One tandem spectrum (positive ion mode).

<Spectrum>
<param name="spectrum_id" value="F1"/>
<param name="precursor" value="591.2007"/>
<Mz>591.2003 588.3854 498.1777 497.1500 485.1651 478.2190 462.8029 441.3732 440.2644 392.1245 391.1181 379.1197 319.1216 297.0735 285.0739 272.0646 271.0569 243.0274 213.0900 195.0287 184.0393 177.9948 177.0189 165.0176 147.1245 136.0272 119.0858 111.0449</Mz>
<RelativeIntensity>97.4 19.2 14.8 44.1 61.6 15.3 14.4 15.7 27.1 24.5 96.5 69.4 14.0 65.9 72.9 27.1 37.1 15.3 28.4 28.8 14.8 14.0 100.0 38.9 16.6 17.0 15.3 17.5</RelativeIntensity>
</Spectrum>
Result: No annotation. Observed at 420 s.

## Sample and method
Organism: Mus musculus
Mass spectrometer: maXis
Preparation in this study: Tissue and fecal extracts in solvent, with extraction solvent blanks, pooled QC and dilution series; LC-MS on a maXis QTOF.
Dataset: CalTech murine model autism study
